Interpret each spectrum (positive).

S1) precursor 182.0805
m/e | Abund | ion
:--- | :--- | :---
91.0540 | 999 | C7H7+ benzyl/tropylium
136.0747 | 822 | C8H10NO+ tyrosine immonium
119.0487 | 661 | C8H7O+
123.0434 | 543 | C7H7O2+
95.0489 | 375 | C6H7O+ from *c1ccc(O)cc1
107.0492 | 216 | C7H7O+ hydroxybenzyl
118.0638 | 93 | C8H8N+
121.0875 | 92 | 
137.0780 | 86 | 
147.0444 | 73 | C9H7O2+
Result: Neutral formula C9H11NO3 ([M+H]+); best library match Tyrosine, SMILES NC(Cc1ccc(O)cc1)C(=O)O. Belongs to Carboxylic acids and derivatives. Observed at 21 s.

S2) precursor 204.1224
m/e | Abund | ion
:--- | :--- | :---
85.0283 | 999 | C4H5O2+
129.0779 | 101 | 
144.1014 | 101 | C7H14NO2+
112.1111 | 85 | C7H14N+
113.0205 | 81 | 
133.0048 | 70 | 
84.0829 | 66 | 
102.0903 | 58 | C5H12NO+
204.1220 | 55 | C9H18NO4+ precursor
145.0458 | 49 | 
Result: Composition C9H18NO4+; not identified further. Confidence 1.00. Observed at 21 s.

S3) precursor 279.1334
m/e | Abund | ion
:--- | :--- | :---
136.0751 | 999 | C8H10NO+
116.0709 | 188 | C5H10NO2+
119.0488 | 187 | C8H7O+
91.0539 | 143 | C7H7+
137.0775 | 48 | 
195.1121 | 38 | 
118.0642 | 31 | 
279.1347 | 30 | C14H19N2O4+ precursor
Result: [M+H]+ of C14H18N2O4: tyrosyl-proline, NC(Cc1ccc(O)cc1)C(=O)N1CCCC1C(=O)O, or an isomer much like it. Class: Carboxylic acids and derivatives. Confidence 0.95. Observed at 46 s.
Candidates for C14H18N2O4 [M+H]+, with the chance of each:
- tyrosyl-proline, NC(Cc1ccc(O)cc1)C(=O)N1CCCC1C(=O)O (0.95)
- other (0.05)

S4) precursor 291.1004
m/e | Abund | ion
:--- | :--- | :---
145.0312 | 999 | C6H9O2S+ from *C(CSCC=C)C(=O)O
84.0445 | 486 | C4H6NO+
130.0495 | 156 | C5H8NO3+ from *C(=O)CCC(N)C(=O)O
73.0108 | 154 | C3H5S+
146.0332 | 55 | 
162.0575 | 29 | C6H12NO2S+ from *NC(CSCC=C)C(=O)O
147.0288 | 27 | 
156.0648 | 26 | C7H10NO3+
228.0678 | 21 | C10H14NO3S+
Result: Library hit: Glutamyl-S-allylcysteine; C11H18N2O5S; [M+H]+; C(CC(=O)NC(CSCC=C)C(=O)O)C(N)C(=O)O. Compound class: Carboxylic acids and derivatives. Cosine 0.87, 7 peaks. Observed at 51 s.

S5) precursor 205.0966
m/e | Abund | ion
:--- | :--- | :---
118.0646 | 999 | C8H8N+ from *c1c[nH]c2ccccc12
146.0592 | 892 | C9H8NO+
143.0718 | 533 | C10H9N+•
144.0793 | 456 | C10H10N+
132.0798 | 300 | C9H10N+ from *Cc1c[nH]c2ccccc12
142.0646 | 274 | C10H8N+
170.0592 | 210 | C11H8NO+
130.0644 | 206 | C9H8N+ indolylmethyl (quinolinium)
115.0535 | 203 | C9H7+
159.0910 | 161 | C10H11N2+ tryptophan immonium
Result: Neutral formula C11H12N2O2 ([M+H]+); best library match Tryptophan, SMILES NC(Cc1c[nH]c2ccccc12)C(=O)O. Belongs to Organoheterocyclic compounds / Indoles and derivatives. Observed at 59 s.

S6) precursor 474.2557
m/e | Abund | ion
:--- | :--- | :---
201.1226 | 999 | C9H17N2O3+
229.1175 | 396 | C10H17N2O4+
183.1127 | 289 | C9H15N2O2+
133.0598 | 269 | C4H9N2O3+
246.1432 | 201 | C10H20N3O4+
86.0962 | 137 | C5H12N+
202.1257 | 101 | 
102.0547 | 62 | C4H8NO2+
156.1022 | 60 | C8H14NO2+
72.0813 | 46 | C4H10N+
Result: Composition C20H36N5O8+; not identified further. Confidence 1.00. Observed at 66 s.

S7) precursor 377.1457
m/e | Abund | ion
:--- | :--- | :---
243.0874 | 999 | C12H11N4O2+
377.1462 | 359 | C17H21N4O6+ precursor
244.0903 | 154 | 
172.0864 | 127 | C10H10N3+
216.0756 | 89 | 
110.0719 | 67 | 
200.0829 | 49 | 
359.1307 | 49 | 
198.0656 | 44 | C11H8N3O+
263.1392 | 36 | 
Result: Level 3: C17H20N4O6 | [M+H]+ | Riboflavin or isomer | Cc1cc2nc3c(O)nc(=O)nc-3n(CC(O)C(O)C(O)CO)c2cc1C. Compound class: Organoheterocyclic compounds / Pteridines and derivatives. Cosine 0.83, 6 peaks. Observed at 198 s.

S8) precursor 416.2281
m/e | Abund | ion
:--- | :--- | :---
202.1068 | 999 | C9H16NO4+
216.1224 | 480 | C10H18NO4+
145.0477 | 338 | 
123.1161 | 256 | C9H15+
416.2271 | 156 | C20H34NO8+ precursor
159.0656 | 117 | C7H11O4+
203.1131 | 109 | 
115.0392 | 106 | C5H7O3+
84.0812 | 100 | C5H10N+
228.1223 | 75 | C11H18NO4+
Result: C20H34NO8+; most likely C20H33NO8 as [M+H]+. No structure assigned. Confidence 0.94. Observed at 208 s.

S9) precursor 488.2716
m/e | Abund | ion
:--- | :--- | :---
244.0926 | 999 | C9H14N3O5+
226.0809 | 933 | C9H12N3O4+
294.1444 | 680 | C14H20N3O4+
199.0711 | 664 | C8H11N2O4+
86.0967 | 471 | C5H12N+
216.0969 | 446 | C8H14N3O4+
181.0600 | 381 | C8H9N2O3+
102.0553 | 306 | C4H8NO2+
200.1387 | 295 | C9H18N3O2+
245.1850 | 285 | C12H25N2O3+
Result: C21H38N5O8+; most likely C21H37N5O8 as [M+H]+. No structure assigned. Class: Polypeptides. Confidence 1.00. Observed at 219 s.
Candidates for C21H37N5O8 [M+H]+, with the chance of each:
- CC(C)CC(NC(=O)C(CC(C)C)NC(=O)C(CC(N)=O)NC(=O)C(N)CCC(=O)O)C(=O)O (in silico) (0.06)
- CCC(C)C(NC(=O)C(CC(N)=O)NC(=O)C(N)CCC(=O)O)C(=O)NC(CC(C)C)C(=O)O (in silico) (0.05)
- CCC(C)C(NC(=O)C(CC(C)C)NC(=O)C(CC(N)=O)NC(=O)C(N)CCC(=O)O)C(=O)O (in silico) (0.03)
- other (0.86)

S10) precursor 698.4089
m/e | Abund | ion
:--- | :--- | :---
698.4076 | 999 | C32H56N7O10+ precursor
355.1621 | 522 | 
468.2475 | 500 | 
567.3148 | 423 | 
454.2288 | 396 | C20H32N5O7+
585.3235 | 367 | 
226.1175 | 321 | C10H16N3O3+
339.2028 | 218 | 
568.3133 | 199 | C30H42N5O6+
539.3181 | 178 | 
Result: C32H56N7O10+; most likely C32H55N7O10 as [M+H]+. No structure assigned. Class: Carboxylic acids and derivatives. Confidence 0.97. Observed at 232 s.

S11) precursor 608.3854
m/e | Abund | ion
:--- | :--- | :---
133.0848 | 999 | C6H13O3+ from *CCOCCOCCO
89.0591 | 504 | C4H9O2+ from *CCOCCO
177.1101 | 298 | 
591.3592 | 192 | 
592.3610 | 80 | 
131.0693 | 69 | C6H11O3+
221.1354 | 66 | 
134.0887 | 64 | 
608.3812 | 58 | C26H58NO14+ precursor
90.0633 | 49 | 
Result: HO-PEG13-OH, OCCOCCOCCOCCOCCOCCOCCOCCOCCOCCOCCOCCOCCO; C26H54O14, [M+NH4]+. No standard was run. Class: Organooxygen compounds. Confidence 0.95. Observed at 235 s.
Candidates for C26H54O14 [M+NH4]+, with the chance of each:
- HO-PEG13-OH, OCCOCCOCCOCCOCCOCCOCCOCCOCCOCCOCCOCCOCCO (0.95)
- other (0.05)

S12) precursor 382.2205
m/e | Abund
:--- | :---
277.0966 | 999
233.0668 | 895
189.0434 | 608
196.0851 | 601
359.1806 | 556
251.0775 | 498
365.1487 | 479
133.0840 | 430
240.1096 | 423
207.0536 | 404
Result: Unassigned. Observed at 248 s.

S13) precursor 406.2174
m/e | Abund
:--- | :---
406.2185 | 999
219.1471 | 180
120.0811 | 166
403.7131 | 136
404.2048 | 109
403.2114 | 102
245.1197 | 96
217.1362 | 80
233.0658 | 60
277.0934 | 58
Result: No annotation. Observed at 252 s.

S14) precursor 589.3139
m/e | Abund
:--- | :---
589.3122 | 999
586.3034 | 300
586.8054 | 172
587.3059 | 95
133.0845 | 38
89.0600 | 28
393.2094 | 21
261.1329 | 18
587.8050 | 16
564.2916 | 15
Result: Unassigned. Observed at 257 s.

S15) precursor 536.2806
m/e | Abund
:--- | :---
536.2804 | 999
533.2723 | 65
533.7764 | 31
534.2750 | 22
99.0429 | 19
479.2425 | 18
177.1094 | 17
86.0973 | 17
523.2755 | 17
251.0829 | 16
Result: No confident match or formula. Observed at 265 s.

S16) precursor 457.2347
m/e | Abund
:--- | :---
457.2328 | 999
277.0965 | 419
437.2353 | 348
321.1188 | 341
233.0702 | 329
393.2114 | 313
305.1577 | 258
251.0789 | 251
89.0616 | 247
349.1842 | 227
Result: Unknown. Observed at 267 s.

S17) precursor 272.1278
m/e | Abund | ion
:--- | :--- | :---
201.0539 | 999 | C12H9O3+ from *C(=O)C=CC=Cc1ccc2c(c1)OCO2
135.0434 | 544 | C8H7O2+
115.0540 | 330 | C9H7+
143.0475 | 320 | 
171.0435 | 292 | C11H7O2+
272.1287 | 144 | C16H18NO3+ precursor
173.0589 | 99 | C11H9O2+ from *C=CC=Cc1ccc2c(c1)OCO2
159.0430 | 94 | C10H7O2+
137.0827 | 57 | 
202.0571 | 53 | 
Result: [M+H]+ of Piperyline (C16H17NO3); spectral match. c1(C=CC=CC(=O)N2CCCC2)ccc2c(c1)OCO2 No standard was run, so an isomer is possible. Class: Organoheterocyclic compounds > Benzodioxoles. Observed at 335 s.

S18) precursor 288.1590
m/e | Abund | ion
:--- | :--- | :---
135.0433 | 999 | C8H7O2+ methylenedioxybenzyl or methoxybenzoyl
138.0905 | 270 | C8H12NO+ from *C=CC(=O)N1CCCCC1
288.1588 | 241 | C17H22NO3+ precursor
136.0458 | 85 | 
139.0941 | 29 | 
161.0569 | 26 | 
152.1072 | 22 | C9H14NO+ from *CC=CC(=O)N1CCCCC1
153.1136 | 21 | 
Result: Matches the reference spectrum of Piperanine. Formula C17H21NO3, ion [M+H]+, structure O=C(C=CCCc1ccc2c(c1)OCO2)N1CCCCC1. Class: Organoheterocyclic compounds / Benzodioxoles. Observed at 358 s.

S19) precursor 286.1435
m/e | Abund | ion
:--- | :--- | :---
201.0540 | 999 | C12H9O3+ from *C(=O)C=CC=Cc1ccc2c(c1)OCO2
135.0432 | 357 | C8H7O2+
143.0484 | 275 | C10H7O+
115.0537 | 238 | C9H7+
171.0434 | 232 | C11H7O2+
286.1433 | 128 | C17H20NO3+ precursor
202.0573 | 114 | 
173.0589 | 98 | C11H9O2+ from *C=CC=Cc1ccc2c(c1)OCO2
159.0432 | 61 | C10H7O2+
151.0989 | 45 | 
Result: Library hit: Piperine; C17H19NO3; [M+H]+; C1CCCCN1C(=O)C=CC=Cc1ccc2c(c1)OCO2. Class: Alkaloids and derivatives. Observed at 363 s.

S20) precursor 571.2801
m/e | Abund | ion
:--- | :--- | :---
286.1435 | 999 | C17H20NO3+
201.0547 | 261 | C12H9O3+
287.1470 | 199 | 
202.0570 | 29 | 
135.0430 | 25 | 
Result: Composition C34H39N2O6+; not identified further. Class: Benzodioxoles. Confidence 1.00. Observed at 366 s.

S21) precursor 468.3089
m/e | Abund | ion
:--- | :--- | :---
184.0722 | 999 | C5H15NO4P+
104.1070 | 186 | C5H14NO+
468.3091 | 138 | C22H47NO7P+ precursor
124.9995 | 79 | C2H6O4P+
185.0758 | 54 | 
285.2418 | 53 | C17H33O3+
86.0968 | 46 | C5H12N+
258.1114 | 26 | 
Result: lysophosphatidylcholine; LPC 14:0; C22H46NO7P; [M+H]+. Observed at 386 s.

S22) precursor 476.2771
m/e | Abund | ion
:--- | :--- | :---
335.2582 | 999 | C21H35O3+
304.2623 | 212 | C20H34NO+
336.2618 | 193 | 
305.2685 | 78 | 
135.1154 | 72 | C10H15+
119.0855 | 64 | C9H11+
121.1033 | 62 | 
109.1055 | 58 | 
261.2166 | 57 | 
306.2777 | 46 | C20H36NO+
Result: Lipid: LPE 18:3 (C23H42NO7P, [M+H]+). Double-bond position and branching are not determined. Observed at 389 s.

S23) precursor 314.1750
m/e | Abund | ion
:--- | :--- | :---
131.0486 | 999 | C9H7O+
169.0642 | 583 | C12H9O+
141.0687 | 400 | C11H9+
227.0695 | 310 | C14H11O3+
161.0596 | 282 | C10H9O2+
103.0543 | 222 | C8H7+
138.0907 | 205 | C8H12NO+
199.0745 | 118 | C13H11O2+
197.0583 | 117 | C13H9O2+
132.0527 | 115 | 
Result: Composition C19H24NO3+; not identified further. Class: Benzodioxoles. Confidence 1.00. Observed at 391 s.

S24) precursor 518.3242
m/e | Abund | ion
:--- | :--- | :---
184.0728 | 999 | C5H15NO4P+
104.1066 | 208 | C5H14NO+
518.3251 | 164 | C26H49NO7P+ precursor
185.0751 | 68 | 
124.9988 | 63 | C2H6O4P+
86.0964 | 41 | C5H12N+
500.3112 | 33 | 
258.1082 | 24 | 
335.2599 | 21 | 
Result: [M+H]+ of LPC 18:3, C26H48NO7P (rule-based lipid annotation). Observed at 391 s.

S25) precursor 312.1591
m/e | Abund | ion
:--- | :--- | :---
169.0639 | 999 | C12H9O+
141.0689 | 878 | C11H9+
227.0697 | 400 | C14H11O3+
197.0579 | 261 | 
131.0489 | 198 | C9H7O+
199.0740 | 184 | C13H11O2+
170.0672 | 126 | 
142.0725 | 95 | 
112.0752 | 66 | C6H10NO+
138.0911 | 59 | C8H12NO+
Result: Composition C19H22NO3+; not identified further. Class: Benzodioxoles. Confidence 1.00. Observed at 397 s.

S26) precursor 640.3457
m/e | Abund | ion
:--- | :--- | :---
337.2736 | 999 | C21H37O3+
188.0908 | 495 | C8H14NO4+
556.3033 | 427 | C28H47NO8P+
338.2775 | 192 | 
152.0697 | 166 | C8H10NO2+
538.2935 | 120 | 
557.3059 | 116 | 
206.1019 | 104 | C8H16NO5+
122.0597 | 93 | C7H8NO+
220.0352 | 90 | C7H11NO5P+
Result: C29H55NO12P+; most likely C29H54NO12P as [M+H]+. No structure assigned. Class: Glycerophospholipids. Confidence 0.98. Observed at 397 s.
Candidates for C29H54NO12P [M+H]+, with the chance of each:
- CCCCCC=CCC=CCCCCCCCC(=O)OCC(O)COP(=O)(O)OCCNCC1(O)OCC(O)C(O)C1O (0.44)
- CCCCCC=CCC=CCCCCCCCC(=O)OC(CO)COP(=O)(O)OCCNCC1(O)OCC(O)C(O)C1O (0.27)
- Hexosyl LPE 18:2, CCCCCC=CCC=CCCCCCCCC(=O)OC(CO)COP(=O)(O)OCCNC1OC(CO)C(O)C(O)C1O (0.06)
- other (0.23)

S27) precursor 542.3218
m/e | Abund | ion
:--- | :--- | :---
483.2481 | 999 | C23H41NaO7P+
104.1068 | 298 | C5H14NO+
484.2516 | 273 | 
184.0723 | 237 | 
146.9808 | 163 | C2H5NaO4P+
542.3221 | 153 | 
337.2737 | 124 | C21H37O3+
485.2523 | 52 | 
502.3280 | 43 | C26H49NO6P+
86.0967 | 39 | 
Result: C26H50NNaO7P+; most likely C26H50NO7P as [M+Na]+. No structure assigned. Class: Glycerophospholipids. Confidence 0.99. Observed at 409 s.

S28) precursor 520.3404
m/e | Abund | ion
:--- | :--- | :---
184.0728 | 999 | C5H15NO4P+
104.1068 | 212 | C5H14NO+
520.3401 | 196 | C26H51NO7P+ precursor
124.9992 | 77 | C2H6O4P+
185.0760 | 68 | 
502.3297 | 45 | 
86.0965 | 44 | C5H12N+
337.2738 | 33 | 
258.1097 | 30 | 
Result: Fragments are those of a lysophosphatidylcholine. Mass fits LPC 18:2, C26H50NO7P, as [M+H]+. The chain is known only by its carbons and double bonds. Observed at 410 s.

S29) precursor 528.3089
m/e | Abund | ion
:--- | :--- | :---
387.2892 | 999 | C25H39O3+
388.2932 | 298 | 
356.2934 | 251 | C24H38NO+
145.1005 | 84 | C11H13+
216.0618 | 70 | C5H15NO6P+
133.0999 | 70 | C10H13+
131.0845 | 67 | C10H11+
357.2962 | 64 | 
147.1189 | 57 | 
119.0859 | 54 | C9H11+
Result: lysophosphatidylethanolamine; LPE 22:5; C27H46NO7P; [M+H]+. The chain is known only by its carbons and double bonds. Observed at 417 s.

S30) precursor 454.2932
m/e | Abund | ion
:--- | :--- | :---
313.2734 | 999 | C19H37O3+
314.2767 | 221 | 
282.2781 | 173 | C18H36NO+
155.0106 | 50 | C3H8O5P+
283.2831 | 32 | 
315.2792 | 30 | 
193.0836 | 27 | 
239.2392 | 25 | 
452.3585 | 25 | 
451.3636 | 22 | 
Result: LPE 16:0, C21H44NO7P, [M+H]+; lysophosphatidylethanolamine by its class-specific fragments. Branching and the place of the chain on the backbone are not determined. Observed at 418 s.

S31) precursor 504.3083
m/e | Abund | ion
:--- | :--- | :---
363.2892 | 999 | C23H39O3+
365.2700 | 282 | 
364.2916 | 215 | 
332.2949 | 187 | C22H38NO+
184.0734 | 158 | C5H15NO4P+
104.1065 | 105 | C5H14NO+
95.0854 | 74 | C7H11+
333.2972 | 74 | 
124.9998 | 61 | C2H6O4P+
93.0704 | 59 | C7H9+
Result: Composition C25H47NO7P+; not identified further. Class: Glycerophospholipids. Confidence 1.00. Observed at 420 s.

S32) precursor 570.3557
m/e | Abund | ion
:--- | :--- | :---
184.0730 | 999 | C5H15NO4P+
104.1066 | 244 | C5H14NO+
570.3539 | 221 | C30H53NO7P+ precursor
235.0840 | 63 | 
185.0750 | 61 | 
86.0962 | 52 | C5H12N+
124.9993 | 52 | C2H6O4P+
552.3478 | 40 | 
387.2870 | 33 | 
155.1161 | 22 | 
Result: Level 3: LPC 22:5 | C30H52NO7P | [M+H]+. The chain is known only by its carbons and double bonds. Observed at 420 s.

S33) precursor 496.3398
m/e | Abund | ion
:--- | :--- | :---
184.0726 | 999 | C5H15NO4P+
104.1067 | 206 | C5H14NO+
496.3398 | 178 | C24H51NO7P+ precursor
124.9991 | 78 | C2H6O4P+
185.0759 | 62 | 
313.2736 | 55 | C19H37O3+
478.3295 | 44 | C24H49NO6P+
86.0964 | 41 | C5H12N+
258.1093 | 31 | 
Result: Level 3: LPC 16:0 | C24H50NO7P | [M+H]+. The spectrum gives chain length, not branching or attachment site. Observed at 421 s.

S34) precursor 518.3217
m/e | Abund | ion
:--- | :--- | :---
459.2477 | 999 | C21H41NaO7P+
104.1066 | 394 | C5H14NO+
460.2510 | 268 | 
313.2735 | 214 | C19H37O3+
146.9805 | 187 | C2H5NaO4P+
518.3220 | 153 | C24H50NNaO7P+ precursor
184.0727 | 112 | 
478.3317 | 87 | 
86.0961 | 58 | C5H12N+
314.2756 | 53 | 
Result: Lipid LPC 16:0 (C24H50NO7P, [M+Na]+); chains and positions are not fixed. Confidence 0.95. Observed at 422 s.

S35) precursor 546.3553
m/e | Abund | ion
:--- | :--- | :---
184.0726 | 999 | C5H15NO4P+
546.3551 | 222 | C28H53NO7P+ precursor
104.1066 | 201 | C5H14NO+
185.0757 | 57 | 
528.3439 | 48 | C28H51NO6P+
124.9993 | 39 | 
86.0965 | 26 | 
258.1091 | 25 | 
Result: Level 3: LPC 20:3 | C28H52NO7P | [M+H]+. Observed at 423 s.

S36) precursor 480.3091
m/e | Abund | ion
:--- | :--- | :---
339.2894 | 999 | C21H39O3+
340.2928 | 231 | 
308.2956 | 164 | 
155.0086 | 59 | 
265.2526 | 46 | C18H33O+
309.3002 | 45 | 
341.2966 | 29 | 
95.0849 | 24 | 
173.0209 | 21 | 
Result: lysophosphatidylethanolamine; LPE 18:1; C23H46NO7P; [M+H]+. Observed at 428 s.

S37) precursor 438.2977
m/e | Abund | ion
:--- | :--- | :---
266.2838 | 999 | C18H36N+
267.2872 | 245 | 
284.2943 | 197 | C18H38NO+
438.2988 | 94 | C21H45NO6P+ precursor
364.2624 | 62 | 
155.0107 | 56 | C3H8O5P+
420.2862 | 42 | C21H43NO5P+
98.9840 | 38 | H4O4P+
285.2985 | 36 | 
268.2916 | 27 | 
Result: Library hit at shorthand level: LPE O-16:1 | C21H44NO6P | [M+H]+. Belongs to ether lysophosphatidylethanolamine. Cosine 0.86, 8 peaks. Observed at 430 s.

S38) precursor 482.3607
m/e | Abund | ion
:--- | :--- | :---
184.0727 | 999 | C5H15NO4P+
104.1067 | 941 | C5H14NO+
482.3605 | 733 | C24H53NO6P+ precursor
124.9992 | 321 | C2H6O4P+
86.0964 | 120 | C5H12N+
480.3448 | 70 | 
166.0619 | 63 | C5H13NO3P+
185.0762 | 63 | 
105.1097 | 59 | 
240.0986 | 31 | 
Result: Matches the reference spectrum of LPC O-16:0: C24H52NO6P, ion [M+H]+. (ether lysophosphatidylcholine). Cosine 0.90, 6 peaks. Observed at 431 s.

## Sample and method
Source given for the study: food metagenome
Acquired on: maXis
Run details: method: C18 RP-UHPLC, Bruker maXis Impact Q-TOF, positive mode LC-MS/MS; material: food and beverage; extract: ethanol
Data set: Global Foodomics dataset 3500
Tags: food
MassIVE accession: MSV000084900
